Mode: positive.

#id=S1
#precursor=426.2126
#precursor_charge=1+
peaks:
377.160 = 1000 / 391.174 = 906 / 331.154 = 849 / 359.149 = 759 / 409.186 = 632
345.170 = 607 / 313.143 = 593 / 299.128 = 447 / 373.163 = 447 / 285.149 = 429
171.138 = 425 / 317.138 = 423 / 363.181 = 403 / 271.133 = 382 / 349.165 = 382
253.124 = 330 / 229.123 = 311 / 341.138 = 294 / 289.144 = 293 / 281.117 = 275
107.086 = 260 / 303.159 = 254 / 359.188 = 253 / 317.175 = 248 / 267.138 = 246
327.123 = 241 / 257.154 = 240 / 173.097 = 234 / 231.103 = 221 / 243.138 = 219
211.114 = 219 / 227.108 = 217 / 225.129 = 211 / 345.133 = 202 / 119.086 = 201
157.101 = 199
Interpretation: C21H32NO8+; most likely C21H28O8 as [M+NH4]+. No structure assigned. tR 454 s.
Peaks: 409.186 C21H29O8+ (loss of NH3) | 391.174 C21H27O7+ (loss of H2O + NH3) | 377.160 C20H25O7+ (loss of CH7NO) | 363.181 C20H27O6+ (loss of CH5NO2) | 359.149 C20H23O6+ (loss of CH9NO2) | 349.165 C19H25O6+ (loss of C2H7NO2) | 345.170 C20H25O5+ (loss of CH7NO3) | 345.133 C19H21O6+ (loss of C2H11NO2) | 341.138 C20H21O5+ (loss of CH11NO3) | 331.154 C19H23O5+ (loss of C2H9NO3) | 327.123 C19H19O5+ (loss of C2H13NO3) | 317.175 C19H25O4+ (loss of C2H7NO4) | 317.138 C18H21O5+ (loss of C3H11NO3) | 313.143 C19H21O4+ (loss of C2H11NO4) | 303.159 C18H23O4+ (loss of C3H9NO4) | 299.128 C18H19O4+ (loss of C3H13NO4) | 289.144 C17H21O4+ (loss of C4H11NO4) | 285.149 C18H21O3+ (loss of C3H11NO5) | 281.117 C18H17O3+ (loss of C3H15NO5) | 267.138 C18H19O2+ (loss of C3H13NO6) | 257.154 C17H21O2+ (loss of C4H11NO6) | 243.138 C16H19O2+ (loss of C5H13NO6) | 231.103 C14H15O3+ (loss of C7H17NO5) | 229.123 C15H17O2+ (loss of C6H15NO6) | 227.108 C15H15O2+ (loss of C6H17NO6) | 225.129 C16H17O+ | 173.097 C12H13O+ | 171.138 C10H19O2+ | 157.101 C12H13+ | 119.086 C9H11+ | 107.086 C8H11+

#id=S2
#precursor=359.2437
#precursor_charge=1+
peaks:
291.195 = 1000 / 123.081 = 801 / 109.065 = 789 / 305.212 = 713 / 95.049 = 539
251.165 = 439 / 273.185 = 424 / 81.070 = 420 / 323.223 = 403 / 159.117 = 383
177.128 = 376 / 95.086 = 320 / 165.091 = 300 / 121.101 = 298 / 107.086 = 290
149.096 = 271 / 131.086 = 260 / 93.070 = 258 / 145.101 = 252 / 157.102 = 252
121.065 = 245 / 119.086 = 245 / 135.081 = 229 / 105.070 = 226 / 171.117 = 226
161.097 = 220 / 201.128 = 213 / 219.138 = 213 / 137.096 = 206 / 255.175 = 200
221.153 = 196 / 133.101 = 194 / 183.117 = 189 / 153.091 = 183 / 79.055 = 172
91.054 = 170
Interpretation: C19H35O6+; most likely C19H34O6 as [M+H]+. No structure assigned. tR 477 s.
Peaks: 323.223 C19H31O4+ (loss of 2 H2O) | 305.212 C19H29O3+ (loss of 3 H2O) | 291.195 C18H27O3+ (loss of CH8O3) | 273.185 C18H25O2+ (loss of CH10O4) | 255.175 C18H23O+ (loss of CH12O5) | 183.117 C14H15+ (loss of C5H20O6) | 177.128 C12H17O+ (loss of C7H18O5) | 171.117 C13H15+ (loss of C6H20O6) | 165.091 C10H13O2+ (loss of C9H22O4) | 161.097 C11H13O+ (loss of C8H22O5) | 159.117 C12H15+ | 157.102 C12H13+ | 153.091 C9H13O2+ | 149.096 C10H13O+ | 145.101 C11H13+ | 137.096 C9H13O+ | 135.081 C9H11O+ | 133.101 C10H13+ | 131.086 C10H11+ | 123.081 C8H11O+ | 121.101 C9H13+ | 121.065 C8H9O+ | 119.086 C9H11+ | 109.065 C7H9O+ | 107.086 C8H11+ | 105.070 C8H9+ | 95.086 C7H11+ | 95.049 C6H7O+ | 93.070 C7H9+ | 91.054 C7H7+ | 81.070 C6H9+ | 79.055 C6H7+

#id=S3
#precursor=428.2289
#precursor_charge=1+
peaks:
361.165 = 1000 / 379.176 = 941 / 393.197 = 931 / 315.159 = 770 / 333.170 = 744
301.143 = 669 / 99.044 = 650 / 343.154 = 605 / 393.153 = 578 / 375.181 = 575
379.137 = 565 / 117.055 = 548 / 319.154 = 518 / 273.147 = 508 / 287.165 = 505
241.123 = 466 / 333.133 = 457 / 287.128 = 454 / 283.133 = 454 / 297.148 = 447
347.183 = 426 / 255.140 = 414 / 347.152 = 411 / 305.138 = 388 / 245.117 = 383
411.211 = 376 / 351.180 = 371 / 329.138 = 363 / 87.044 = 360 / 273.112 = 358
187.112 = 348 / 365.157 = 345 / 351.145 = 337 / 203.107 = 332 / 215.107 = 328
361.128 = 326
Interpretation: C21H34NO8+; most likely C21H30O8 as [M+NH4]+. No structure assigned. tR 454 s.
Peaks: 379.176 C20H27O7+ (loss of CH7NO) | 375.181 C21H27O6+ (loss of 2 H2O + NH3) | 361.165 C20H25O6+ (loss of CH9NO2) | 351.180 C19H27O6+ (loss of C2H7NO2) | 351.145 C18H23O7+ (loss of C3H11NO) | 343.154 C20H23O5+ (loss of CH11NO3) | 333.170 C19H25O5+ (loss of C2H9NO3) | 333.133 C18H21O6+ (loss of C3H13NO2) | 329.138 C19H21O5+ (loss of C2H13NO3) | 319.154 C18H23O5+ (loss of C3H11NO3) | 315.159 C19H23O4+ (loss of C2H11NO4) | 301.143 C18H21O4+ (loss of C3H13NO4) | 297.148 C19H21O3+ (loss of C2H13NO5) | 287.165 C18H23O3+ (loss of C3H11NO5) | 283.133 C18H19O3+ (loss of C3H15NO5) | 215.107 C14H15O2+ | 203.107 C13H15O2+ | 187.112 C13H15O+ | 117.055 C5H9O3+ | 99.044 C5H7O2+ | 87.044 C4H7O2+

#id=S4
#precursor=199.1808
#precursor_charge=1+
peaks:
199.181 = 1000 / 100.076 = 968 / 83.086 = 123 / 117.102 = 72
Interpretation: C11H23N2O+; most likely C11H22N2O as [M+H]+. No structure assigned. tR 448 s.
Chance of each structure for C11H22N2O [M+H]+: O=CNCCCCNC1CCCCC1 (in silico), p=0.07 | N-[3-(cyclohexylamino)propyl]acetamide, CC(=O)NCCCNC1CCCCC1 (in silico), p=0.04 | 5-(cyclohexylamino)pentanamide, NC(=O)CCCCNC1CCCCC1, p=0.04 | none of these, p=0.85
Peaks: 199.181 C11H23N2O+ (precursor) | 117.102 C5H13N2O+ (loss of C6H10) | 100.076 C5H10NO+ (loss of C6H13N) | 83.086 C6H11+ (loss of C5H12N2O)

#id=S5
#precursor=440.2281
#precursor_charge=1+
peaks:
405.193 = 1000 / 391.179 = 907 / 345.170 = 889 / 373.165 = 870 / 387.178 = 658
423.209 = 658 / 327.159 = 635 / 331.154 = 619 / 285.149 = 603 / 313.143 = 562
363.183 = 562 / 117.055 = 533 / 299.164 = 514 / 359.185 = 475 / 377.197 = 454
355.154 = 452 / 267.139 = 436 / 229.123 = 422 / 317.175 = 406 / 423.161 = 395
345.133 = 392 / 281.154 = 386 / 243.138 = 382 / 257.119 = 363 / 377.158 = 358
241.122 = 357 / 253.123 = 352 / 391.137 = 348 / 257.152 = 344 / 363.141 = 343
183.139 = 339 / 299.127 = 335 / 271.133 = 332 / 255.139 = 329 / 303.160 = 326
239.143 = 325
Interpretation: C22H34NO8+; most likely C22H30O8 as [M+NH4]+. No structure assigned. tR 461 s.
Peaks: 405.193 C22H29O7+ (loss of H2O + NH3) | 377.197 C21H29O6+ (loss of CH5NO2) | 373.165 C21H25O6+ (loss of CH9NO2) | 359.185 C21H27O5+ (loss of CH7NO3) | 355.154 C21H23O5+ (loss of CH11NO3) | 345.170 C20H25O5+ (loss of C2H9NO3) | 345.133 C19H21O6+ (loss of C3H13NO2) | 331.154 C19H23O5+ (loss of C3H11NO3) | 327.159 C20H23O4+ (loss of C2H11NO4) | 317.175 C19H25O4+ (loss of C3H9NO4) | 313.143 C19H21O4+ (loss of C3H13NO4) | 303.160 C18H23O4+ (loss of C4H11NO4) | 299.164 C19H23O3+ (loss of C3H11NO5) | 281.154 C19H21O2+ (loss of C3H13NO6) | 243.138 C16H19O2+ (loss of C6H15NO6) | 241.122 C16H17O2+ (loss of C6H17NO6) | 239.143 C17H19O+ | 229.123 C15H17O2+ | 183.139 C11H19O2+ | 117.055 C5H9O3+

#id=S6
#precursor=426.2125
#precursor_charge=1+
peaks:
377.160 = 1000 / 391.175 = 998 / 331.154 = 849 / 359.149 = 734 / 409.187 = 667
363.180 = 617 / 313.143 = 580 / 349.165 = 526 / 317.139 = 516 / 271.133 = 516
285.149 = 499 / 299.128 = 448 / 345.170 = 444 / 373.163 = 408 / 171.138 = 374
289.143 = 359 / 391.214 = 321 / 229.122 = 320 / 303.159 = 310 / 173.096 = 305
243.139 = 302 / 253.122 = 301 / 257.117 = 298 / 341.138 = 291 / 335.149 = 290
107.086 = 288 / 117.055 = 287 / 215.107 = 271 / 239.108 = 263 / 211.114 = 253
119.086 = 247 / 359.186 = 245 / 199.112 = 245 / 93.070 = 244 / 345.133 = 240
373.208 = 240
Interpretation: C21H32NO8+; most likely C21H28O8 as [M+NH4]+. No structure assigned. tR 460 s.
Peaks: 409.187 C21H29O8+ (loss of NH3) | 391.175 C21H27O7+ (loss of H2O + NH3) | 377.160 C20H25O7+ (loss of CH7NO) | 363.180 C20H27O6+ (loss of CH5NO2) | 359.149 C20H23O6+ (loss of CH9NO2) | 349.165 C19H25O6+ (loss of C2H7NO2) | 345.170 C20H25O5+ (loss of CH7NO3) | 345.133 C19H21O6+ (loss of C2H11NO2) | 341.138 C20H21O5+ (loss of CH11NO3) | 335.149 C18H23O6+ (loss of C3H9NO2) | 331.154 C19H23O5+ (loss of C2H9NO3) | 317.139 C18H21O5+ (loss of C3H11NO3) | 313.143 C19H21O4+ (loss of C2H11NO4) | 303.159 C18H23O4+ (loss of C3H9NO4) | 299.128 C18H19O4+ (loss of C3H13NO4) | 289.143 C17H21O4+ (loss of C4H11NO4) | 285.149 C18H21O3+ (loss of C3H11NO5) | 243.139 C16H19O2+ (loss of C5H13NO6) | 229.122 C15H17O2+ (loss of C6H15NO6) | 215.107 C14H15O2+ | 199.112 C14H15O+ | 173.096 C12H13O+ | 171.138 C10H19O2+ | 119.086 C9H11+ | 117.055 C5H9O3+ | 107.086 C8H11+ | 93.070 C7H9+

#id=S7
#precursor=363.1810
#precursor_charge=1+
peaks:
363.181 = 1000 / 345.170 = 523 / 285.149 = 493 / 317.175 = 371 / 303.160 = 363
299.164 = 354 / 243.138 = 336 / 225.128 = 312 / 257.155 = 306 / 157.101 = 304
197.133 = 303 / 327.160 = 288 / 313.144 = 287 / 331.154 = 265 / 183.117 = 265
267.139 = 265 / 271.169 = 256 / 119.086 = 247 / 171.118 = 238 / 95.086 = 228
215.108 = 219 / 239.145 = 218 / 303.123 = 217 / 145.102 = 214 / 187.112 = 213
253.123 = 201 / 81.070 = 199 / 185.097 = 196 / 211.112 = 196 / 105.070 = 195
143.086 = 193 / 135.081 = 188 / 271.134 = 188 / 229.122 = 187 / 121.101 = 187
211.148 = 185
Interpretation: The ion is C20H27O6+. tR 448 s.
Peaks: 363.181 C20H27O6+ (precursor) | 345.170 C20H25O5+ (loss of H2O) | 331.154 C19H23O5+ (loss of CH4O) | 327.160 C20H23O4+ (loss of 2 H2O) | 317.175 C19H25O4+ (loss of CH2O2) | 313.144 C19H21O4+ (loss of CH6O2) | 303.160 C18H23O4+ (loss of C2H4O2) | 303.123 C17H19O5+ (loss of C3H8O) | 299.164 C19H23O3+ (loss of CH2O2 + H2O) | 285.149 C18H21O3+ (loss of C2H6O3) | 271.169 C18H23O2+ (loss of C2H4O4) | 271.134 C17H19O3+ (loss of C3H8O3) | 267.139 C18H19O2+ (loss of C2H8O4) | 257.155 C17H21O2+ (loss of C3H6O4) | 253.123 C17H17O2+ (loss of C3H10O4) | 243.138 C16H19O2+ (loss of C4H8O4) | 239.145 C17H19O+ (loss of C3H8O5) | 229.122 C15H17O2+ (loss of C5H10O4) | 225.128 C16H17O+ (loss of C4H10O5) | 215.108 C14H15O2+ (loss of C6H12O4) | 211.148 C16H19+ (loss of C4H8O6) | 211.112 C15H15O+ (loss of C5H12O5) | 197.133 C15H17+ (loss of C5H10O6) | 187.112 C13H15O+ (loss of C7H12O5) | 185.097 C13H13O+ (loss of C7H14O5) | 183.117 C14H15+ (loss of C6H12O6) | 171.118 C13H15+ (loss of C7H12O6) | 157.101 C12H13+ | 145.102 C11H13+ | 143.086 C11H11+ | 135.081 C9H11O+ | 121.101 C9H13+ | 119.086 C9H11+ | 105.070 C8H9+ | 95.086 C7H11+ | 81.070 C6H9+

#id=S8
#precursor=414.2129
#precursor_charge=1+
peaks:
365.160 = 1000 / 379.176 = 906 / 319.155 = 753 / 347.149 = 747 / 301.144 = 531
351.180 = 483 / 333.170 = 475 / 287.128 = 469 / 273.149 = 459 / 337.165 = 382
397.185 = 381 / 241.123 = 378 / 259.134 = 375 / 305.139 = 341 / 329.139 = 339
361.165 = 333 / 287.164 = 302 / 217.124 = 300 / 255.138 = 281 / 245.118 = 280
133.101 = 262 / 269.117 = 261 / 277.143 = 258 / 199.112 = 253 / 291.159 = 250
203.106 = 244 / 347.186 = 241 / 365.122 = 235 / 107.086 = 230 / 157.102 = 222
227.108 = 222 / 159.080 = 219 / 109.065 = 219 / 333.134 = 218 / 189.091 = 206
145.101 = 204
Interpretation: C20H32NO8+; most likely C20H28O8 as [M+NH4]+. No structure assigned. tR 449 s.
Peaks: 397.185 C20H29O8+ (loss of NH3) | 379.176 C20H27O7+ (loss of H2O + NH3) | 365.160 C19H25O7+ (loss of CH7NO) | 361.165 C20H25O6+ (loss of 2 H2O + NH3) | 351.180 C19H27O6+ (loss of CH5NO2) | 347.149 C19H23O6+ (loss of CH9NO2) | 337.165 C18H25O6+ (loss of C2H7NO2) | 333.170 C19H25O5+ (loss of CH7NO3) | 333.134 C18H21O6+ (loss of C2H11NO2) | 329.139 C19H21O5+ (loss of CH11NO3) | 319.155 C18H23O5+ (loss of C2H9NO3) | 305.139 C17H21O5+ (loss of C3H11NO3) | 301.144 C18H21O4+ (loss of C2H11NO4) | 291.159 C17H23O4+ (loss of C3H9NO4) | 287.164 C18H23O3+ (loss of C2H9NO5) | 287.128 C17H19O4+ (loss of C3H13NO4) | 277.143 C16H21O4+ (loss of C4H11NO4) | 273.149 C17H21O3+ (loss of C3H11NO5) | 269.117 C17H17O3+ (loss of C3H15NO5) | 255.138 C17H19O2+ (loss of C3H13NO6) | 227.108 C15H15O2+ (loss of C5H17NO6) | 217.124 C14H17O2+ (loss of C6H15NO6) | 203.106 C13H15O2+ | 199.112 C14H15O+ | 189.091 C12H13O2+ | 159.080 C11H11O+ | 157.102 C12H13+ | 145.101 C11H13+ | 133.101 C10H13+ | 109.065 C7H9O+ | 107.086 C8H11+

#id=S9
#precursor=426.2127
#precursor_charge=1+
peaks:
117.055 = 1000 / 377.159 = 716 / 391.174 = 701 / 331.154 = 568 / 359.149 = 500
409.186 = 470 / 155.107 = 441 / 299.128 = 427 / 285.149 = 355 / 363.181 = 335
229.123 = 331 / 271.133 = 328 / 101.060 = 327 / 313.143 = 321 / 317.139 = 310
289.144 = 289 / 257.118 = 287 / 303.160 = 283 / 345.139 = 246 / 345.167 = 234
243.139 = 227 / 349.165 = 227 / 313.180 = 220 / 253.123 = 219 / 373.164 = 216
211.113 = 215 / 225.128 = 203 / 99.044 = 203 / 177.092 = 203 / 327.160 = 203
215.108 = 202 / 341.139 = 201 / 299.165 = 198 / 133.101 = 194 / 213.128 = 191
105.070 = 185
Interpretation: C21H32NO8+; most likely C21H28O8 as [M+NH4]+. No structure assigned. tR 472 s.
Peaks: 409.186 C21H29O8+ (loss of NH3) | 391.174 C21H27O7+ (loss of H2O + NH3) | 377.159 C20H25O7+ (loss of CH7NO) | 373.164 C21H25O6+ (loss of 2 H2O + NH3) | 363.181 C20H27O6+ (loss of CH5NO2) | 359.149 C20H23O6+ (loss of CH9NO2) | 349.165 C19H25O6+ (loss of C2H7NO2) | 341.139 C20H21O5+ (loss of CH11NO3) | 331.154 C19H23O5+ (loss of C2H9NO3) | 327.160 C20H23O4+ (loss of CH9NO4) | 317.139 C18H21O5+ (loss of C3H11NO3) | 313.180 C20H25O3+ (loss of CH7NO5) | 313.143 C19H21O4+ (loss of C2H11NO4) | 303.160 C18H23O4+ (loss of C3H9NO4) | 299.165 C19H23O3+ (loss of C2H9NO5) | 299.128 C18H19O4+ (loss of C3H13NO4) | 289.144 C17H21O4+ (loss of C4H11NO4) | 285.149 C18H21O3+ (loss of C3H11NO5) | 243.139 C16H19O2+ (loss of C5H13NO6) | 229.123 C15H17O2+ (loss of C6H15NO6) | 225.128 C16H17O+ | 215.108 C14H15O2+ | 213.128 C15H17O+ | 211.113 C15H15O+ | 177.092 C11H13O2+ | 155.107 C9H15O2+ | 133.101 C10H13+ | 117.055 C5H9O3+ | 105.070 C8H9+ | 101.060 C5H9O2+ | 99.044 C5H7O2+

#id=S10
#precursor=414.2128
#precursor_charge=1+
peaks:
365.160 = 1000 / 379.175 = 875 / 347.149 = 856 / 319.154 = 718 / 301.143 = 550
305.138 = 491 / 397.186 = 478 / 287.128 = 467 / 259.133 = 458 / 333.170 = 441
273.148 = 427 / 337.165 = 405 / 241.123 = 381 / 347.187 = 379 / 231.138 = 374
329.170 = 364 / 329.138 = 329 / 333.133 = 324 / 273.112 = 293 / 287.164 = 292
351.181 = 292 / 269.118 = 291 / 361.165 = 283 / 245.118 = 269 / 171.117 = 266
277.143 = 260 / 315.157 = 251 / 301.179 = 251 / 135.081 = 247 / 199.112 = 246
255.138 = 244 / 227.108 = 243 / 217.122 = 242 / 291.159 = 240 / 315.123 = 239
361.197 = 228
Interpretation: C20H32NO8+; most likely C20H28O8 as [M+NH4]+. No structure assigned. tR 457 s.
Peaks: 397.186 C20H29O8+ (loss of NH3) | 379.175 C20H27O7+ (loss of H2O + NH3) | 365.160 C19H25O7+ (loss of CH7NO) | 361.165 C20H25O6+ (loss of 2 H2O + NH3) | 351.181 C19H27O6+ (loss of CH5NO2) | 347.149 C19H23O6+ (loss of CH9NO2) | 337.165 C18H25O6+ (loss of C2H7NO2) | 333.170 C19H25O5+ (loss of CH7NO3) | 333.133 C18H21O6+ (loss of C2H11NO2) | 329.138 C19H21O5+ (loss of CH11NO3) | 319.154 C18H23O5+ (loss of C2H9NO3) | 315.123 C18H19O5+ (loss of C2H13NO3) | 305.138 C17H21O5+ (loss of C3H11NO3) | 301.179 C19H25O3+ (loss of CH7NO5) | 301.143 C18H21O4+ (loss of C2H11NO4) | 291.159 C17H23O4+ (loss of C3H9NO4) | 287.164 C18H23O3+ (loss of C2H9NO5) | 287.128 C17H19O4+ (loss of C3H13NO4) | 277.143 C16H21O4+ (loss of C4H11NO4) | 273.148 C17H21O3+ (loss of C3H11NO5) | 269.118 C17H17O3+ (loss of C3H15NO5) | 255.138 C17H19O2+ (loss of C3H13NO6) | 231.138 C15H19O2+ (loss of C5H13NO6) | 227.108 C15H15O2+ (loss of C5H17NO6) | 217.122 C14H17O2+ (loss of C6H15NO6) | 199.112 C14H15O+ | 171.117 C13H15+ | 135.081 C9H11O+

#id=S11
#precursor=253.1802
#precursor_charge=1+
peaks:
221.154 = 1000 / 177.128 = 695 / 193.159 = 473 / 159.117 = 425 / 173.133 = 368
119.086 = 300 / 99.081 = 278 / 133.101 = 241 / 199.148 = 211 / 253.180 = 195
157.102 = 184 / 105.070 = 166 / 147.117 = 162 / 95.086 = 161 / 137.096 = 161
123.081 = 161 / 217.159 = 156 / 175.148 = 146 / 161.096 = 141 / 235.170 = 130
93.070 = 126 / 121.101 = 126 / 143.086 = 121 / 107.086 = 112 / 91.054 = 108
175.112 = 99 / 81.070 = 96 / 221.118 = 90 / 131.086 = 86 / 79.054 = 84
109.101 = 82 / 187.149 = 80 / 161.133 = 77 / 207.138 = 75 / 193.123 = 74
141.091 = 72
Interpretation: The ion is C15H25O3+. tR 476 s.
Peaks: 253.180 C15H25O3+ (precursor) | 235.170 C15H23O2+ (loss of H2O) | 221.154 C14H21O2+ (loss of CH4O) | 217.159 C15H21O+ (loss of 2 H2O) | 207.138 C13H19O2+ (loss of C2H6O) | 199.148 C15H19+ (loss of 3 H2O) | 193.159 C13H21O+ (loss of C2H4O2) | 193.123 C12H17O2+ (loss of C3H8O) | 187.149 C14H19+ (loss of CH6O3) | 177.128 C12H17O+ (loss of C3H8O2) | 175.148 C13H19+ (loss of C2H6O3) | 175.112 C12H15O+ (loss of C3H10O2) | 173.133 C13H17+ (loss of C2H8O3) | 161.133 C12H17+ (loss of C3H8O3) | 159.117 C12H15+ (loss of C3H10O3) | 157.102 C12H13+ (loss of C3H12O3) | 147.117 C11H15+ (loss of C4H10O3) | 141.091 C8H13O2+ (loss of C7H12O) | 137.096 C9H13O+ (loss of C6H12O2) | 133.101 C10H13+ (loss of C5H12O3) | 131.086 C10H11+ (loss of C5H14O3) | 123.081 C8H11O+ (loss of C7H14O2) | 121.101 C9H13+ (loss of C6H12O3) | 119.086 C9H11+ (loss of C6H14O3) | 109.101 C8H13+ (loss of C7H12O3) | 107.086 C8H11+ (loss of C7H14O3) | 105.070 C8H9+ (loss of C7H16O3) | 99.081 C6H11O+ (loss of C9H14O2) | 95.086 C7H11+ (loss of C8H14O3) | 93.070 C7H9+ (loss of C8H16O3) | 91.054 C7H7+ (loss of C8H18O3) | 81.070 C6H9+ (loss of C9H16O3) | 79.054 C6H7+ (loss of C9H18O3)

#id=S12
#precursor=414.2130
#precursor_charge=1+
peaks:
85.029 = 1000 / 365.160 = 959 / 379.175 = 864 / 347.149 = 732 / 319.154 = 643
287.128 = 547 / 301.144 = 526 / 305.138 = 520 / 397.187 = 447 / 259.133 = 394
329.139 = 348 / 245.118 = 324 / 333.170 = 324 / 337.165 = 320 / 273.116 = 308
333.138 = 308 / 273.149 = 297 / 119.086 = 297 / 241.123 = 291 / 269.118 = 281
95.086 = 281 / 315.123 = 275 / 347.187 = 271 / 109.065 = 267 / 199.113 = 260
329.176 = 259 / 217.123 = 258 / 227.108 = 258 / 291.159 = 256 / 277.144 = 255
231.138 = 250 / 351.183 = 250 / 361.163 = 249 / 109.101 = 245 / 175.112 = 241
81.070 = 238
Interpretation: C20H32NO8+; most likely C20H28O8 as [M+NH4]+. No structure assigned. tR 475 s.
Peaks: 397.187 C20H29O8+ (loss of NH3) | 379.175 C20H27O7+ (loss of H2O + NH3) | 365.160 C19H25O7+ (loss of CH7NO) | 347.149 C19H23O6+ (loss of CH9NO2) | 337.165 C18H25O6+ (loss of C2H7NO2) | 333.170 C19H25O5+ (loss of CH7NO3) | 329.139 C19H21O5+ (loss of CH11NO3) | 319.154 C18H23O5+ (loss of C2H9NO3) | 315.123 C18H19O5+ (loss of C2H13NO3) | 305.138 C17H21O5+ (loss of C3H11NO3) | 301.144 C18H21O4+ (loss of C2H11NO4) | 291.159 C17H23O4+ (loss of C3H9NO4) | 287.128 C17H19O4+ (loss of C3H13NO4) | 277.144 C16H21O4+ (loss of C4H11NO4) | 273.149 C17H21O3+ (loss of C3H11NO5) | 269.118 C17H17O3+ (loss of C3H15NO5) | 231.138 C15H19O2+ (loss of C5H13NO6) | 227.108 C15H15O2+ (loss of C5H17NO6) | 217.123 C14H17O2+ (loss of C6H15NO6) | 199.113 C14H15O+ | 175.112 C12H15O+ | 119.086 C9H11+ | 109.101 C8H13+ | 109.065 C7H9O+ | 95.086 C7H11+ | 85.029 C4H5O2+ | 81.070 C6H9+

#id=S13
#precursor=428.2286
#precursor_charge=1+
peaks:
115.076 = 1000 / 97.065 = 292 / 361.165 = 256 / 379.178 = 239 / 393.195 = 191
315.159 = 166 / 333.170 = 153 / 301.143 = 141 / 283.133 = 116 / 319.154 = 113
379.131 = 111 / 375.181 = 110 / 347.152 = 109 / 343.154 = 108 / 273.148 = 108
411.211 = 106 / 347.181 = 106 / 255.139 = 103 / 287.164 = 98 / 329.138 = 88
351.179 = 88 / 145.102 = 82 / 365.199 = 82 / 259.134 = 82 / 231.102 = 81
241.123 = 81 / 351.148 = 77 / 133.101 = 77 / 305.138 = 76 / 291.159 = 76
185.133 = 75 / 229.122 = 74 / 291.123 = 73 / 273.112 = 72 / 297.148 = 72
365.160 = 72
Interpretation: C21H34NO8+; most likely C21H30O8 as [M+NH4]+. No structure assigned. tR 471 s.
Peaks: 375.181 C21H27O6+ (loss of 2 H2O + NH3) | 365.160 C19H25O7+ (loss of C2H9NO) | 361.165 C20H25O6+ (loss of CH9NO2) | 351.179 C19H27O6+ (loss of C2H7NO2) | 343.154 C20H23O5+ (loss of CH11NO3) | 333.170 C19H25O5+ (loss of C2H9NO3) | 329.138 C19H21O5+ (loss of C2H13NO3) | 319.154 C18H23O5+ (loss of C3H11NO3) | 315.159 C19H23O4+ (loss of C2H11NO4) | 301.143 C18H21O4+ (loss of C3H13NO4) | 297.148 C19H21O3+ (loss of C2H13NO5) | 291.159 C17H23O4+ (loss of C4H11NO4) | 287.164 C18H23O3+ (loss of C3H11NO5) | 283.133 C18H19O3+ (loss of C3H15NO5) | 231.102 C14H15O3+ (loss of C7H19NO5) | 229.122 C15H17O2+ (loss of C6H17NO6) | 185.133 C14H17+ | 145.102 C11H13+ | 133.101 C10H13+ | 115.076 C6H11O2+ | 97.065 C6H9O+

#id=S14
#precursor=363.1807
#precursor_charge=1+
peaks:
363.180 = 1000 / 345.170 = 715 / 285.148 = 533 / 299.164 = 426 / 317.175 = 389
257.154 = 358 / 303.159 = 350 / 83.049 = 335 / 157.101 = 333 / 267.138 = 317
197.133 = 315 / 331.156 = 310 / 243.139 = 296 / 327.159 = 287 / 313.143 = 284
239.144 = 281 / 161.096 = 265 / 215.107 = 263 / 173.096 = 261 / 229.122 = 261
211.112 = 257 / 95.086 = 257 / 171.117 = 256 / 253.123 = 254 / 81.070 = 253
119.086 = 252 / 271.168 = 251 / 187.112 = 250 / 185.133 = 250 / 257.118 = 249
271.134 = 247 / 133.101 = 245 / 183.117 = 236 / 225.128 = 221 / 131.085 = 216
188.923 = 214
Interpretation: The ion is C20H27O6+. tR 464 s.
Peaks: 363.180 C20H27O6+ (precursor) | 345.170 C20H25O5+ (loss of H2O) | 331.156 C19H23O5+ (loss of CH4O) | 327.159 C20H23O4+ (loss of 2 H2O) | 317.175 C19H25O4+ (loss of CH2O2) | 313.143 C19H21O4+ (loss of CH6O2) | 303.159 C18H23O4+ (loss of C2H4O2) | 299.164 C19H23O3+ (loss of CH2O2 + H2O) | 285.148 C18H21O3+ (loss of C2H6O3) | 271.134 C17H19O3+ (loss of C3H8O3) | 267.138 C18H19O2+ (loss of C2H8O4) | 257.154 C17H21O2+ (loss of C3H6O4) | 257.118 C16H17O3+ (loss of C4H10O3) | 253.123 C17H17O2+ (loss of C3H10O4) | 243.139 C16H19O2+ (loss of C4H8O4) | 239.144 C17H19O+ (loss of C3H8O5) | 229.122 C15H17O2+ (loss of C5H10O4) | 225.128 C16H17O+ (loss of C4H10O5) | 215.107 C14H15O2+ (loss of C6H12O4) | 211.112 C15H15O+ (loss of C5H12O5) | 197.133 C15H17+ (loss of C5H10O6) | 187.112 C13H15O+ (loss of C7H12O5) | 185.133 C14H17+ (loss of C6H10O6) | 183.117 C14H15+ (loss of C6H12O6) | 173.096 C12H13O+ (loss of C8H14O5) | 171.117 C13H15+ (loss of C7H12O6) | 161.096 C11H13O+ | 157.101 C12H13+ | 133.101 C10H13+ | 131.085 C10H11+ | 119.086 C9H11+ | 95.086 C7H11+ | 83.049 C5H7O+ | 81.070 C6H9+

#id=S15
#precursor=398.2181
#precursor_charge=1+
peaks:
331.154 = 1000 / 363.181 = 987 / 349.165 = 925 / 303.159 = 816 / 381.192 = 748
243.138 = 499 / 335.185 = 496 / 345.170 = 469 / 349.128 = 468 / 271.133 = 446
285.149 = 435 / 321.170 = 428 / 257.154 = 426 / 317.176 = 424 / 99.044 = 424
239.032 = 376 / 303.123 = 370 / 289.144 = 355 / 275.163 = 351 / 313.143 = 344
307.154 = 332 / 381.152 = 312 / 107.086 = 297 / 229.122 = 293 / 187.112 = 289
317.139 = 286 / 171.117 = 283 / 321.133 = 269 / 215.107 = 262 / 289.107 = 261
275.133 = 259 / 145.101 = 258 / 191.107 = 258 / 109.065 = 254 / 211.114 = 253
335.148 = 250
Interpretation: C20H32NO7+; most likely C20H28O7 as [M+NH4]+. No structure assigned. tR 473 s.
Peaks: 381.192 C20H29O7+ (loss of NH3) | 363.181 C20H27O6+ (loss of H2O + NH3) | 349.165 C19H25O6+ (loss of CH7NO) | 345.170 C20H25O5+ (loss of 2 H2O + NH3) | 335.185 C19H27O5+ (loss of CH5NO2) | 331.154 C19H23O5+ (loss of CH9NO2) | 321.170 C18H25O5+ (loss of C2H7NO2) | 321.133 C17H21O6+ (loss of C3H11NO) | 317.176 C19H25O4+ (loss of CH7NO3) | 317.139 C18H21O5+ (loss of C2H11NO2) | 313.143 C19H21O4+ (loss of CH11NO3) | 307.154 C17H23O5+ (loss of C3H9NO2) | 303.159 C18H23O4+ (loss of C2H9NO3) | 303.123 C17H19O5+ (loss of C3H13NO2) | 289.144 C17H21O4+ (loss of C3H11NO3) | 285.149 C18H21O3+ (loss of C2H11NO4) | 271.133 C17H19O3+ (loss of C3H13NO4) | 257.154 C17H21O2+ (loss of C3H11NO5) | 215.107 C14H15O2+ (loss of C6H17NO5) | 191.107 C12H15O2+ | 187.112 C13H15O+ | 171.117 C13H15+ | 145.101 C11H13+ | 109.065 C7H9O+ | 107.086 C8H11+ | 99.044 C5H7O2+

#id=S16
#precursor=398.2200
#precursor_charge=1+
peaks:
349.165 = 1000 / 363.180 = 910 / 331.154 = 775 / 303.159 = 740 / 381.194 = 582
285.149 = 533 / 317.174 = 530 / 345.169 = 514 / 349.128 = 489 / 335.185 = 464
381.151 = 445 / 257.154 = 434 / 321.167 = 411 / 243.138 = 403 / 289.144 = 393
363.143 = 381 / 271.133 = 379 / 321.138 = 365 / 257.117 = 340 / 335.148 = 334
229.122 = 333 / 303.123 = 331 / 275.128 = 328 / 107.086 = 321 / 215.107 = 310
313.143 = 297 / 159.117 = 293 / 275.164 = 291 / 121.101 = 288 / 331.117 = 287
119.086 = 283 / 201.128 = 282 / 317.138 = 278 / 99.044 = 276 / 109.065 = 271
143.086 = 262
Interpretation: C20H32NO7+; most likely C20H28O7 as [M+NH4]+. No structure assigned. tR 466 s.
Peaks: 363.180 C20H27O6+ (loss of H2O + NH3) | 349.165 C19H25O6+ (loss of CH7NO) | 345.169 C20H25O5+ (loss of 2 H2O + NH3) | 335.185 C19H27O5+ (loss of CH5NO2) | 335.148 C18H23O6+ (loss of C2H9NO) | 331.154 C19H23O5+ (loss of CH9NO2) | 317.174 C19H25O4+ (loss of CH7NO3) | 317.138 C18H21O5+ (loss of C2H11NO2) | 313.143 C19H21O4+ (loss of CH11NO3) | 303.159 C18H23O4+ (loss of C2H9NO3) | 303.123 C17H19O5+ (loss of C3H13NO2) | 289.144 C17H21O4+ (loss of C3H11NO3) | 285.149 C18H21O3+ (loss of C2H11NO4) | 275.164 C17H23O3+ (loss of C3H9NO4) | 271.133 C17H19O3+ (loss of C3H13NO4) | 257.154 C17H21O2+ (loss of C3H11NO5) | 215.107 C14H15O2+ (loss of C6H17NO5) | 201.128 C14H17O+ (loss of C6H15NO6) | 159.117 C12H15+ | 143.086 C11H11+ | 121.101 C9H13+ | 119.086 C9H11+ | 109.065 C7H9O+ | 107.086 C8H11+ | 99.044 C5H7O2+

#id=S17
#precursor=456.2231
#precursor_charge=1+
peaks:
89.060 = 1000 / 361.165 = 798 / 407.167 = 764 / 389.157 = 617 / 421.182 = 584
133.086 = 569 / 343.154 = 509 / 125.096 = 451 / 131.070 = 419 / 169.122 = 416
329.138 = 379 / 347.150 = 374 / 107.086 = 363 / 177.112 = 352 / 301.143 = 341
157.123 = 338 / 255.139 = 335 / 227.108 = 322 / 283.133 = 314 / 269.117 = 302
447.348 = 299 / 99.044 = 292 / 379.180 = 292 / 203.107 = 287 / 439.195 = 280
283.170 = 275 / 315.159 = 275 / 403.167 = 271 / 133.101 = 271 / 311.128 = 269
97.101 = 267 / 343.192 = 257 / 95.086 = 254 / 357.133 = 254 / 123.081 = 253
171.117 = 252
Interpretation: C22H34NO9+; most likely C22H30O9 as [M+NH4]+. No structure assigned. tR 471 s.
Peaks: 439.195 C22H31O9+ (loss of NH3) | 361.165 C20H25O6+ (loss of C2H9NO3) | 357.133 C20H21O6+ (loss of C2H13NO3) | 347.150 C19H23O6+ (loss of C3H11NO3) | 343.192 C21H27O4+ (loss of CH7NO5) | 343.154 C20H23O5+ (loss of C2H11NO4) | 329.138 C19H21O5+ (loss of C3H13NO4) | 315.159 C19H23O4+ (loss of C3H11NO5) | 311.128 C19H19O4+ (loss of C3H15NO5) | 283.170 C19H23O2+ (loss of C3H11NO7) | 227.108 C15H15O2+ | 203.107 C13H15O2+ | 177.112 C8H17O4+ | 171.117 C13H15+ | 169.122 C10H17O2+ | 157.123 C9H17O2+ | 133.101 C10H13+ | 133.086 C6H13O3+ | 131.070 C6H11O3+ | 125.096 C8H13O+ | 123.081 C8H11O+ | 107.086 C8H11+ | 99.044 C5H7O2+ | 97.101 C7H13+ | 95.086 C7H11+ | 89.060 C4H9O2+

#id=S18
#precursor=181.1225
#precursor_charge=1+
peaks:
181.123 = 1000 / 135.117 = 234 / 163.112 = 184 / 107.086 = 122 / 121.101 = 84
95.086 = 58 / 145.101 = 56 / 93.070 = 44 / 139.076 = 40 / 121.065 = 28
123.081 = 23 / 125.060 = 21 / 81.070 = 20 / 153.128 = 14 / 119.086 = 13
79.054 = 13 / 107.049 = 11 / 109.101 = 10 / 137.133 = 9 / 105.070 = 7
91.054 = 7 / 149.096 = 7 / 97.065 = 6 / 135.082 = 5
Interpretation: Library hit: Dihydroactinidiolide; C11H16O2; [M+H]+; CC1(C)CCCC2(C)OC(=O)C=C12. tR 469 s.
Peaks: 181.123 C11H17O2+ (precursor) | 163.112 C11H15O+ (loss of H2O) | 153.128 C10H17O+ (loss of CO) | 145.101 C11H13+ (loss of 2 H2O) | 139.076 C8H11O2+ (loss of C3H6) | 137.133 C10H17+ (loss of CO2) | 135.117 C10H15+ (loss of CH2O2) | 125.060 C7H9O2+ (loss of C4H8) | 123.081 C8H11O+ (loss of C3H6O) | 121.101 C9H13+ (loss of C2H4O2) | 121.065 C8H9O+ (loss of C3H8O) | 119.086 C9H11+ (loss of C2H6O2) | 109.101 C8H13+ (loss of C3H4O2) | 107.086 C8H11+ (loss of C3H6O2) | 107.049 C7H7O+ (loss of C4H10O) | 105.070 C8H9+ (loss of C3H8O2) | 97.065 C6H9O+ (loss of C5H8O) | 95.086 C7H11+ (loss of C4H6O2) | 93.070 C7H9+ (loss of C4H8O2) | 91.054 C7H7+ (loss of C4H10O2) | 81.070 C6H9+ (loss of C5H8O2) | 79.054 C6H7+ (loss of C5H10O2)

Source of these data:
Source given for the study: environmental samples
MS platform: Q Exactive
Setting: coral reef, Moorea
Material: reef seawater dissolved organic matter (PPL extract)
Extract: solid-phase extraction (PPL)
Dataset: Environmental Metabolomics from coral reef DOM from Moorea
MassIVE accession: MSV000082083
